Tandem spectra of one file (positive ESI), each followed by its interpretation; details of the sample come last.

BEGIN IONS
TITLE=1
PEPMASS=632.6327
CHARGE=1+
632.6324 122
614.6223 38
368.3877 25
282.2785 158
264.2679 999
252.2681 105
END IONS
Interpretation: Main product ions: 282.2785 C18H36NO+, 264.2679 C18H34N+. Composition C42H82NO2+; not identified further. Likely class: Sphingolipids. It comes off at 905 s. Collision energy 25.

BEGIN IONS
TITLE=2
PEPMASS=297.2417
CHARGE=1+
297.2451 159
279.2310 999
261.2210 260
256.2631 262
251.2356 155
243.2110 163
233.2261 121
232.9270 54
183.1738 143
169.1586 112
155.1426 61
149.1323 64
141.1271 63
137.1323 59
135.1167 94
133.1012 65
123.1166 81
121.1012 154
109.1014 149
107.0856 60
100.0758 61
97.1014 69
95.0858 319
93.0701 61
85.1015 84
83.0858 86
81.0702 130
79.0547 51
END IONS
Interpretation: Losses: H2O (water) to 279.2310, H4O2 (two waters) to 261.2210. Level 3: C18H32O3 | [M+H]+ | FA 18:2;O or isomer. Compound class: fatty acid. It comes off at 907 s. Collision energy 25.

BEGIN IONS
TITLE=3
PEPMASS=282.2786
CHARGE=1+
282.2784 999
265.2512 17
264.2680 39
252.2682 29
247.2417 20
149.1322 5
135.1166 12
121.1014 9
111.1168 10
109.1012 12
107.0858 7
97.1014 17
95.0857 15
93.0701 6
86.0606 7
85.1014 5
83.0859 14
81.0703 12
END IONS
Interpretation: Composition C18H36NO+; not identified further. It comes off at 904 s. Collision energy 25.

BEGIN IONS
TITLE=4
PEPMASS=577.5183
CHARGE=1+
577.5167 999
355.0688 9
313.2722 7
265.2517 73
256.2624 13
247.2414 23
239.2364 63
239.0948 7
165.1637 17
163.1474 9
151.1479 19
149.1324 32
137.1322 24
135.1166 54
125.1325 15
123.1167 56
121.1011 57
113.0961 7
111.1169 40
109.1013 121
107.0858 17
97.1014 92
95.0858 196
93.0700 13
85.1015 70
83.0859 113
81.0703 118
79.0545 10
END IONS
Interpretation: Main product ions: 265.2517 C18H33O+, 109.1013 C8H13+, 97.1014 C7H13+, 95.0858 C7H11+, 83.0859 C6H11+, 81.0703 C6H9+. Composition C37H69O4+; not identified further. Likely class: Glycerolipids. It comes off at 905 s. Collision energy 25.

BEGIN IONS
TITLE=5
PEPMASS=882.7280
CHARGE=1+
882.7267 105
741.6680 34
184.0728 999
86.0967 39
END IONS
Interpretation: [M+H]+ of PC O-44:3, C52H100NO7P (rule-based lipid annotation). It comes off at 906 s. Collision energy 25.

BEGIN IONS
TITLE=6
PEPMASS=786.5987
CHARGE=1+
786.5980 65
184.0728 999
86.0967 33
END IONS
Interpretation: Composition C44H85NO8P+; not identified further. Likely class: Glycerophospholipids. It comes off at 906 s. Collision energy 25.

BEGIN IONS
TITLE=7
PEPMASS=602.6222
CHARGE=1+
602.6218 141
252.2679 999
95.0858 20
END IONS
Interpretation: Composition C41H80NO+; not identified further. This ion alone may not settle the call. It comes off at 904 s. Collision energy 25.

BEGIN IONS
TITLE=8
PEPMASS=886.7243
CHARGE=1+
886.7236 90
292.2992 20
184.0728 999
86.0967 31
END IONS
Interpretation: Fragments are those of a phosphatidylcholine. Mass fits PC 43:1, C51H100NO8P, as [M+H]+. It comes off at 903 s. Collision energy 25.

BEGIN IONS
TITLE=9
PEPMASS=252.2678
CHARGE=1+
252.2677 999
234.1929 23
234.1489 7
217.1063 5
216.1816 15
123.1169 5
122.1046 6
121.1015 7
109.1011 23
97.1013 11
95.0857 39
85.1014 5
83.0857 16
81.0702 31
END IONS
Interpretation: Composition C17H34N+; not identified further. It comes off at 906 s. Collision energy 25.

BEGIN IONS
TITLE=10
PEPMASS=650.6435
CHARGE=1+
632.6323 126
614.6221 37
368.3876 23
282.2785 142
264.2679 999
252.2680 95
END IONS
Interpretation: Assigned ions: 632.6323 C42H82NO2+, 282.2785 C18H36NO+, 264.2679 C18H34N+, 252.2680 C17H34N+. [M+H]+ of Cer 18:1;O2/24:0, C42H83NO3 (rule-based lipid annotation). Double-bond positions are not determined. It comes off at 904 s. Collision energy 25.

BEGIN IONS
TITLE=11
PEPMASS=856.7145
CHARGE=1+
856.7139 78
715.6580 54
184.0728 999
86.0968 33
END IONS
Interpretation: Fragments: 715.6580 C47H87O4+, 184.0728 C5H15NO4P+. ether phosphatidylcholine; PC O-42:2; C50H98NO7P; [M+H]+. It comes off at 907 s. Collision energy 25.

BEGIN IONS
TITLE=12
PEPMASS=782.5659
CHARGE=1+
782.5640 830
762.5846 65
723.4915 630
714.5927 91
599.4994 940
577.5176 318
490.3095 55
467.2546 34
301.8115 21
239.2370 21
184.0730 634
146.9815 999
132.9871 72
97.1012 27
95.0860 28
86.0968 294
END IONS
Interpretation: Lipid PC 34:1 (C42H82NO8P, [M+Na]+); chains and positions are not fixed. It comes off at 907 s. Collision energy 25.

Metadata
Species: Homo sapiens
MS platform: ABI Sciex 6600 TripleTOF
Strain: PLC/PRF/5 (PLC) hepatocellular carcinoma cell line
Material: Cultured cells
Genotype: wild type
Sample: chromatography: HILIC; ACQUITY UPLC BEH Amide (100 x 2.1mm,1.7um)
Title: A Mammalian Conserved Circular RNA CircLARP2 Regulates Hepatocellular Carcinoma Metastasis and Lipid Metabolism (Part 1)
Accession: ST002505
